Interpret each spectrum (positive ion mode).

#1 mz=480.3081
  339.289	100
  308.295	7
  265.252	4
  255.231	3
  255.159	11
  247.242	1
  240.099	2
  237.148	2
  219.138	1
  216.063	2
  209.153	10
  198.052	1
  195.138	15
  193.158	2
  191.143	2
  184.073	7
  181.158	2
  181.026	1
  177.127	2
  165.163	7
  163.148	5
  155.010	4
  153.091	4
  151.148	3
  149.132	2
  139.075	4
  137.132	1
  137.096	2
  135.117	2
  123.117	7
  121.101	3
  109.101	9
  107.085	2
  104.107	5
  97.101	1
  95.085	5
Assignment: The ion is C23H47NO7P+. Elutes at 20.4 min.
Annotated peaks: 339.289 = C21H39O3+ | 308.295 = C20H38NO+ | 255.159 = C14H23O4+ | 209.153 = C13H21O2+ | 195.138 = C12H19O2+ | 184.073 = C5H15NO4P+ | 165.163 = C12H21+ | 163.148 = C12H19+ | 155.010 = C3H8O5P+ | 123.117 = C9H15+ | 109.101 = C8H13+ | 104.107 = C5H14NO+ | 95.085 = C7H11+

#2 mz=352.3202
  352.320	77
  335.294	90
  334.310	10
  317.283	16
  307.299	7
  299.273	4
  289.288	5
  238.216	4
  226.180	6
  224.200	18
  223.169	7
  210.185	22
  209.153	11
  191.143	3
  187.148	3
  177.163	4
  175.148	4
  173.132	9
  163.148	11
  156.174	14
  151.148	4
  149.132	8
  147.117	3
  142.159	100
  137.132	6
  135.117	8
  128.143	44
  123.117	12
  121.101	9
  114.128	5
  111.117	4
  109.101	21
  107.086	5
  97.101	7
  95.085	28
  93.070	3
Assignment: The ion is C22H42NO2+. Elutes at 20.5 min.
Annotated peaks: 352.320 = precursor | 335.294 = C22H39O2+ | 334.310 = C22H40NO+ | 317.283 = C22H37O+ | 307.299 = C21H39O+ | 289.288 = C21H37+ | 226.180 = C13H24NO2+ | 224.200 = C14H26NO+ | 223.169 = C14H23O2+ | 210.185 = C13H24NO+ | 209.153 = C13H21O2+ | 175.148 = C13H19+ | 173.132 = C13H17+ | 163.148 = C12H19+ | 156.174 = C10H22N+ | 149.132 = C11H17+ | 142.159 = C9H20N+ | 137.132 = C10H17+ | 135.117 = C10H15+ | 128.143 = C8H18N+ | 123.117 = C9H15+ | 121.101 = C9H13+ | 114.128 = C7H16N+ | 109.101 = C8H13+ | 107.086 = C8H11+ | 97.101 = C7H13+ | 95.085 = C7H11+

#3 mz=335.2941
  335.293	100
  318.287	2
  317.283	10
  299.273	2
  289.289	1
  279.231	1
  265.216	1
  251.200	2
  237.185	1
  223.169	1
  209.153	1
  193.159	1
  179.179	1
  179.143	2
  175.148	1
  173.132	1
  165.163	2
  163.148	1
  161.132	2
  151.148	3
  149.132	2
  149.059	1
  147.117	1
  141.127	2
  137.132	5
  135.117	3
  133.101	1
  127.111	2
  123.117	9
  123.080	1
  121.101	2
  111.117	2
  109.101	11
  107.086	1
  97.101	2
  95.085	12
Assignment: The ion is C22H39O2+. Elutes at 20.9 min.
Annotated peaks: 335.293 = precursor | 317.283 = C22H37O+ | 299.273 = C22H35+ | 289.289 = C21H37+ | 279.231 = C18H31O2+ | 265.216 = C17H29O2+ | 251.200 = C16H27O2+ | 237.185 = C15H25O2+ | 223.169 = C14H23O2+ | 209.153 = C13H21O2+ | 193.159 = C13H21O+ | 179.179 = C13H23+ | 179.143 = C12H19O+ | 175.148 = C13H19+ | 173.132 = C13H17+ | 165.163 = C12H21+ | 163.148 = C12H19+ | 161.132 = C12H17+ | 151.148 = C11H19+ | 149.132 = C11H17+ | 147.117 = C11H15+ | 141.127 = C9H17O+ | 137.132 = C10H17+ | 135.117 = C10H15+ | 133.101 = C10H13+ | 127.111 = C8H15O+ | 123.117 = C9H15+ | 123.080 = C8H11O+ | 121.101 = C9H13+ | 111.117 = C8H15+ | 109.101 = C8H13+ | 107.086 = C8H11+ | 97.101 = C7H13+ | 95.085 = C7H11+

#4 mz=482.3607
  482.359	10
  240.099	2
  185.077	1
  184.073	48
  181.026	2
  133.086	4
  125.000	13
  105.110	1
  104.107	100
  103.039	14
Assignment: Lipid LPC O-16:0 (C24H52NO6P, [M+H]+), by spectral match. Alternative with the same formula: PC O-16:0. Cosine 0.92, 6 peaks. Elutes at 21.1 min.
Annotated peaks: 482.359 = precursor | 240.099 = C8H19NO5P+ | 184.073 = C5H15NO4P+ | 181.026 = C5H10O5P+ | 125.000 = C2H6O4P+ | 104.107 = C5H14NO+

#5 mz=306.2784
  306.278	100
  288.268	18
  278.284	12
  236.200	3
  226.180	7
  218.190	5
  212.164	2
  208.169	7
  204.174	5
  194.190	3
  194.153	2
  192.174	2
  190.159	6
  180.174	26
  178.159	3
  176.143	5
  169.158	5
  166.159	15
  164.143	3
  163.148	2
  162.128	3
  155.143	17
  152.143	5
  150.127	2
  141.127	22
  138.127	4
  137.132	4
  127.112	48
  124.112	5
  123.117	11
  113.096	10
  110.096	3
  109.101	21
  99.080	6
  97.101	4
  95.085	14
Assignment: The ion is C20H36NO+. Elutes at 21.2 min.
Annotated peaks: 306.278 = precursor | 288.268 = C20H34N+ | 278.284 = C19H36N+ | 236.200 = C15H26NO+ | 218.190 = C15H24N+ | 208.169 = C13H22NO+ | 204.174 = C14H22N+ | 194.190 = C13H24N+ | 194.153 = C12H20NO+ | 192.174 = C13H22N+ | 190.159 = C13H20N+ | 180.174 = C12H22N+ | 178.159 = C12H20N+ | 176.143 = C12H18N+ | 169.158 = C11H21O+ | 166.159 = C11H20N+ | 164.143 = C11H18N+ | 163.148 = C12H19+ | 162.128 = C11H16N+ | 155.143 = C10H19O+ | 152.143 = C10H18N+ | 141.127 = C9H17O+ | 138.127 = C9H16N+ | 137.132 = C10H17+ | 127.112 = C8H15O+ | 124.112 = C8H14N+ | 123.117 = C9H15+ | 113.096 = C7H13O+ | 110.096 = C7H12N+ | 109.101 = C8H13+ | 99.080 = C6H11O+ | 97.101 = C7H13+ | 95.085 = C7H11+

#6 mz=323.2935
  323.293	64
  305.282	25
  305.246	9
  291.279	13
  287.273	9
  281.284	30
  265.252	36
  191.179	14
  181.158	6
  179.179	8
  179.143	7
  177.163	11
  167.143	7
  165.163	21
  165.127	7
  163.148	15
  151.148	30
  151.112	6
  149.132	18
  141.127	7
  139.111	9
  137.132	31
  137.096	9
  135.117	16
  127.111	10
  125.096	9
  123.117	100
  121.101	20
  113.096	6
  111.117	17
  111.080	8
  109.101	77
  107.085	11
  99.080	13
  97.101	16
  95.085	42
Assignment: The ion is C21H39O2+. Elutes at 21.2 min.
Annotated peaks: 323.293 = precursor | 305.282 = C21H37O+ | 287.273 = C21H35+ | 281.284 = C19H37O+ | 265.252 = C18H33O+ | 191.179 = C14H23+ | 181.158 = C12H21O+ | 179.179 = C13H23+ | 179.143 = C12H19O+ | 177.163 = C13H21+ | 167.143 = C11H19O+ | 165.163 = C12H21+ | 165.127 = C11H17O+ | 163.148 = C12H19+ | 151.148 = C11H19+ | 151.112 = C10H15O+ | 149.132 = C11H17+ | 141.127 = C9H17O+ | 139.111 = C9H15O+ | 137.132 = C10H17+ | 137.096 = C9H13O+ | 135.117 = C10H15+ | 127.111 = C8H15O+ | 125.096 = C8H13O+ | 123.117 = C9H15+ | 121.101 = C9H13+ | 113.096 = C7H13O+ | 111.117 = C8H15+ | 111.080 = C7H11O+ | 109.101 = C8H13+ | 107.085 = C8H11+ | 99.080 = C6H11O+ | 97.101 = C7H13+ | 95.085 = C7H11+

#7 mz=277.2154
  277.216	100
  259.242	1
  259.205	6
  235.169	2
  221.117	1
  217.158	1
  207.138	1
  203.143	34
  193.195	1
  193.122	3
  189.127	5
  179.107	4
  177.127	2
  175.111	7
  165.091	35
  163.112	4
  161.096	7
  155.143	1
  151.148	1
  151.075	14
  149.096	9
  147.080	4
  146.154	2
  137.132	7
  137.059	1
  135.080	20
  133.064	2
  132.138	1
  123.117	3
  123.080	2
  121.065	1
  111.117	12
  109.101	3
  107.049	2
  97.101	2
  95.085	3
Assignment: The ion is C18H29O2+. Elutes at 21.3 min.
Annotated peaks: 277.216 = precursor | 259.205 = C18H27O+ | 235.169 = C15H23O2+ | 203.143 = C14H19O+ | 193.122 = C12H17O2+ | 189.127 = C13H17O+ | 179.107 = C11H15O2+ | 177.127 = C12H17O+ | 175.111 = C12H15O+ | 165.091 = C10H13O2+ | 163.112 = C11H15O+ | 161.096 = C11H13O+ | 151.075 = C9H11O2+ | 149.096 = C10H13O+ | 147.080 = C10H11O+ | 137.132 = C10H17+ | 135.080 = C9H11O+ | 133.064 = C9H9O+ | 123.117 = C9H15+ | 123.080 = C8H11O+ | 111.117 = C8H15+ | 109.101 = C8H13+ | 107.049 = C7H7O+ | 97.101 = C7H13+ | 95.085 = C7H11+

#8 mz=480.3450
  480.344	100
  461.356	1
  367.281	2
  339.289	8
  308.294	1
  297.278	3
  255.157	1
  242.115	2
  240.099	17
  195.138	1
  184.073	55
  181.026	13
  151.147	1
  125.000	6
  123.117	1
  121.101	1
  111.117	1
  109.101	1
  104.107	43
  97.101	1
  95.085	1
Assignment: Likely formula C24H50NO6P ([M+H]+, ion C24H51NO6P+). Elutes at 21.5 min.
Annotated peaks: 480.344 = precursor | 339.289 = C21H39O3+ | 297.278 = C19H37O2+ | 240.099 = C8H19NO5P+ | 184.073 = C5H15NO4P+ | 181.026 = C5H10O5P+ | 125.000 = C2H6O4P+ | 104.107 = C5H14NO+

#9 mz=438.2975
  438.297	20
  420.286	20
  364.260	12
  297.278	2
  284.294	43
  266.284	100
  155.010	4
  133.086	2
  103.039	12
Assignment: LPE O-16:1, C21H44NO6P, [M+H]+ (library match). The chain is known only by its carbons and double bonds. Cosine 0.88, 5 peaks. Elutes at 21.5 min.
Annotated peaks: 438.297 = precursor | 420.286 = C21H43NO5P+ | 364.260 = C18H39NO4P+ | 284.294 = C18H38NO+ | 266.284 = C18H36N+ | 155.010 = C3H8O5P+

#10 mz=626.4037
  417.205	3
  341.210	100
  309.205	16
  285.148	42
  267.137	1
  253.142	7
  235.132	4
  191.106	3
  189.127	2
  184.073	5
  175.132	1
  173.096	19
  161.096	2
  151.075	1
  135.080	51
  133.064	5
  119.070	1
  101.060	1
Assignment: Likely formula C37H52O7 ([M+NH4]+, ion C37H56NO7+). Elutes at 21.9 min.
Annotated peaks: 341.210 = C22H29O3+ | 309.205 = C18H29O4+ | 285.148 = C18H21O3+ | 253.142 = C14H21O4+ | 173.096 = C12H13O+ | 135.080 = C9H11O+ | 133.064 = C9H9O+

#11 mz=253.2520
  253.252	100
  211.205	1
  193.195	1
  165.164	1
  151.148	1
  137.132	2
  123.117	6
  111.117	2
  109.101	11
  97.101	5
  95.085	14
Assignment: The ion is C17H33O+. Elutes at 22.5 min.
Candidates for C17H34O2 [M+H-H2O]+, with the chance of each: 0.11 1-hydroxyheptadecan-4-one, CCCCCCCCCCCCCC(=O)CCCO | 0.09 2-hydroxyheptadecan-4-one, CCCCCCCCCCCCCC(=O)CC(C)O | 0.09 4-hydroxyheptadecan-6-one, CCCCCCCCCCCC(=O)CC(O)CCC | 0.05 FA 17:0, CCCCCCCCCCCCCCCCC(=O)O | 0.66 none of these
Annotated peaks: 253.252 = precursor | 211.205 = C14H27O+ | 193.195 = C14H25+ | 165.164 = C12H21+ | 151.148 = C11H19+ | 137.132 = C10H17+ | 123.117 = C9H15+ | 111.117 = C8H15+ | 109.101 = C8H13+ | 97.101 = C7H13+ | 95.085 = C7H11+

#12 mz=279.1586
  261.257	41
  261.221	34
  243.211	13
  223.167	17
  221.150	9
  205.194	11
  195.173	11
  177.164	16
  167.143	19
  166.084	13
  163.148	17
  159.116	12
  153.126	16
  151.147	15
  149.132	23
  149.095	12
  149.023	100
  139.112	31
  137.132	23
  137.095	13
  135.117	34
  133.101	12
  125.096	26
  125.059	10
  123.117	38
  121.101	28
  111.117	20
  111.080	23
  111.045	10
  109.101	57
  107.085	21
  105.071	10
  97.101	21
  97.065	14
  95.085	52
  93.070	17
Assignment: Likely formula C16H22O4 ([M+H]+, ion C16H23O4+). Elutes at 23.7 min.
Candidates for C16H22O4 [M+H]+, with the chance of each: 0.15 Dibutyl phthalate, CCCCOC(=O)c1ccccc1C(=O)OCCCC | 0.09 Diisobutyl phthalate, CC(C)COC(=O)c1ccccc1C(=O)OCC(C)C | 0.05 MEHP, CCCCC(CC)COC(=O)c1ccccc1C(=O)O | 0.71 none of these
Annotated peaks: 195.173 = C13H23O+ | 177.164 = C13H21+ | 167.143 = C11H19O+ | 163.148 = C12H19+ | 159.116 = C12H15+ | 153.126 = C10H17O+ | 151.147 = C11H19+ | 149.132 = C11H17+ | 149.095 = C10H13O+ | 149.023 = C8H5O3+ | 139.112 = C9H15O+ | 137.132 = C10H17+ | 137.095 = C9H13O+ | 135.117 = C10H15+ | 133.101 = C10H13+ | 125.096 = C8H13O+ | 125.059 = C7H9O2+ | 123.117 = C9H15+ | 121.101 = C9H13+ | 111.117 = C8H15+ | 111.080 = C7H11O+ | 109.101 = C8H13+ | 107.085 = C8H11+ | 97.101 = C7H13+ | 97.065 = C6H9O+ | 95.085 = C7H11+ | 93.070 = C7H9+

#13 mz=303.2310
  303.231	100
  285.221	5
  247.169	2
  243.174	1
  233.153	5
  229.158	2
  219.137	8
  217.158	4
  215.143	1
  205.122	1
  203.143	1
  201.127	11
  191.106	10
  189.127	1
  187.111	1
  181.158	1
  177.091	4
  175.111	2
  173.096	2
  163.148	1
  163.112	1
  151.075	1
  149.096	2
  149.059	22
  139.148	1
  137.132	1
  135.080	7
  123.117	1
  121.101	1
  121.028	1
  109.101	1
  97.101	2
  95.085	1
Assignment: The ion is C20H31O2+. Elutes at 23.8 min.
Annotated peaks: 303.231 = precursor | 285.221 = C20H29O+ | 247.169 = C16H23O2+ | 233.153 = C15H21O2+ | 229.158 = C16H21O+ | 219.137 = C14H19O2+ | 217.158 = C15H21O+ | 215.143 = C15H19O+ | 205.122 = C13H17O2+ | 201.127 = C14H17O+ | 191.106 = C12H15O2+ | 189.127 = C13H17O+ | 187.111 = C13H15O+ | 177.091 = C11H13O2+ | 175.111 = C12H15O+ | 173.096 = C12H13O+ | 151.075 = C9H11O2+ | 149.096 = C10H13O+ | 149.059 = C9H9O2+ | 135.080 = C9H11O+ | 123.117 = C9H15+ | 97.101 = C7H13+

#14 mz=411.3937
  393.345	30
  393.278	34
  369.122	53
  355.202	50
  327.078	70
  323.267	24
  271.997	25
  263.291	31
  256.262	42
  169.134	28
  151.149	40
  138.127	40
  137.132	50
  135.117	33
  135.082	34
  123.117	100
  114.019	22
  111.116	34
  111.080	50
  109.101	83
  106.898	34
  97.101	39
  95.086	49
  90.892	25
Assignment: The ion is C25H51N2O2+. Another ion of the same compound would help confirm this. Elutes at 23.8 min.
Annotated peaks: 256.262 = C16H34NO+ | 169.134 = C9H17N2O+ | 138.127 = C9H16N+ | 137.132 = C10H17+ | 135.117 = C10H15+ | 123.117 = C9H15+ | 111.116 = C8H15+ | 111.080 = C7H11O+ | 109.101 = C8H13+ | 97.101 = C7H13+ | 95.086 = C7H11+

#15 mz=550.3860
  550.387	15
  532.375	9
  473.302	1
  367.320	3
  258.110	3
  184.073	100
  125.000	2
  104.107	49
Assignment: Level 3: LPC 20:1 | C28H56NO7P | [M+H]+. Elutes at 24.3 min.
Annotated peaks: 550.387 = precursor | 532.375 = C28H55NO6P+ | 184.073 = C5H15NO4P+ | 104.107 = C5H14NO+

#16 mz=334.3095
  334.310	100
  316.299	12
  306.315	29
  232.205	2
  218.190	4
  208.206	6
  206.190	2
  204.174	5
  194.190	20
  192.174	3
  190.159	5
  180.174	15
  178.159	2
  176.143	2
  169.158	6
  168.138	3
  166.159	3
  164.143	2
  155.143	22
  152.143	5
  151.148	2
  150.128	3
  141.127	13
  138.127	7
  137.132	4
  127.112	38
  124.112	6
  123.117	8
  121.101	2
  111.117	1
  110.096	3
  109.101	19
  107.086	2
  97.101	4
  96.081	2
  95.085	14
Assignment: The ion is C22H40NO+. Elutes at 25.1 min.
Annotated peaks: 334.310 = precursor | 316.299 = C22H38N+ | 306.315 = C21H40N+ | 232.205 = C16H26N+ | 218.190 = C15H24N+ | 208.206 = C14H26N+ | 206.190 = C14H24N+ | 204.174 = C14H22N+ | 194.190 = C13H24N+ | 192.174 = C13H22N+ | 190.159 = C13H20N+ | 180.174 = C12H22N+ | 178.159 = C12H20N+ | 176.143 = C12H18N+ | 169.158 = C11H21O+ | 168.138 = C10H18NO+ | 166.159 = C11H20N+ | 164.143 = C11H18N+ | 155.143 = C10H19O+ | 152.143 = C10H18N+ | 151.148 = C11H19+ | 150.128 = C10H16N+ | 141.127 = C9H17O+ | 138.127 = C9H16N+ | 137.132 = C10H17+ | 127.112 = C8H15O+ | 124.112 = C8H14N+ | 123.117 = C9H15+ | 121.101 = C9H13+ | 110.096 = C7H12N+ | 109.101 = C8H13+ | 107.086 = C8H11+ | 97.101 = C7H13+ | 96.081 = C6H10N+ | 95.085 = C7H11+

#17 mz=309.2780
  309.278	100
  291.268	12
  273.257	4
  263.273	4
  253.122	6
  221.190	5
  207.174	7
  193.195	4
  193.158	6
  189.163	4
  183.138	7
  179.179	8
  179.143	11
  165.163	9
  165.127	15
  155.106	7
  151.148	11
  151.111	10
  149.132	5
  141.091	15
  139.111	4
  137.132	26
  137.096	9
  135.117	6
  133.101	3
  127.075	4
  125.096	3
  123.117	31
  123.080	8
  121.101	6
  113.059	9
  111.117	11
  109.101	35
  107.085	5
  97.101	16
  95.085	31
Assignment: The ion is C20H37O2+. Elutes at 25.5 min.
Annotated peaks: 309.278 = precursor | 291.268 = C20H35O+ | 273.257 = C20H33+ | 263.273 = C19H35+ | 221.190 = C15H25O+ | 207.174 = C14H23O+ | 193.195 = C14H25+ | 193.158 = C13H21O+ | 183.138 = C11H19O2+ | 179.179 = C13H23+ | 179.143 = C12H19O+ | 165.163 = C12H21+ | 165.127 = C11H17O+ | 155.106 = C9H15O2+ | 151.148 = C11H19+ | 151.111 = C10H15O+ | 149.132 = C11H17+ | 141.091 = C8H13O2+ | 139.111 = C9H15O+ | 137.132 = C10H17+ | 137.096 = C9H13O+ | 135.117 = C10H15+ | 133.101 = C10H13+ | 127.075 = C7H11O2+ | 125.096 = C8H13O+ | 123.117 = C9H15+ | 123.080 = C8H11O+ | 121.101 = C9H13+ | 113.059 = C6H9O2+ | 111.117 = C8H15+ | 109.101 = C8H13+ | 107.085 = C8H11+ | 97.101 = C7H13+ | 95.085 = C7H11+

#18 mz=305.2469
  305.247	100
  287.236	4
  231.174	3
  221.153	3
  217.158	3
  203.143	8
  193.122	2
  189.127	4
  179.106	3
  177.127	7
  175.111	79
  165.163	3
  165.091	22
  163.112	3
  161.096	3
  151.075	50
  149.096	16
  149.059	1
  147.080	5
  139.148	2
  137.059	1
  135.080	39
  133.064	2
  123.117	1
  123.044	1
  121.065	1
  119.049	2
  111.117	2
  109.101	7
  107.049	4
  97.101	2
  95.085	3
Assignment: The ion is C20H33O2+. Elutes at 25.7 min.
Annotated peaks: 305.247 = precursor | 287.236 = C20H31O+ | 217.158 = C15H21O+ | 203.143 = C14H19O+ | 189.127 = C13H17O+ | 177.127 = C12H17O+ | 175.111 = C12H15O+ | 165.091 = C10H13O2+ | 161.096 = C11H13O+ | 151.075 = C9H11O2+ | 149.096 = C10H13O+ | 147.080 = C10H11O+ | 135.080 = C9H11O+ | 109.101 = C8H13+ | 107.049 = C7H7O+

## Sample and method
Species: Homo sapiens
Acquired on: LTQ Orbitrap Velos
Study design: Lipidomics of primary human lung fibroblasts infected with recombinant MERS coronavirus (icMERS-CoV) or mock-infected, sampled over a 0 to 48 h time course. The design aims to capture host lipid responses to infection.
Material: primary lung fibroblasts
Method: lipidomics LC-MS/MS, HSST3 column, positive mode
Time: 48 h
Treatment: mock infection (control)
Data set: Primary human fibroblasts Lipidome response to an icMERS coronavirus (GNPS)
Tags: omics, lipidomics, MERS-CoV, CoronaMassKB
Repository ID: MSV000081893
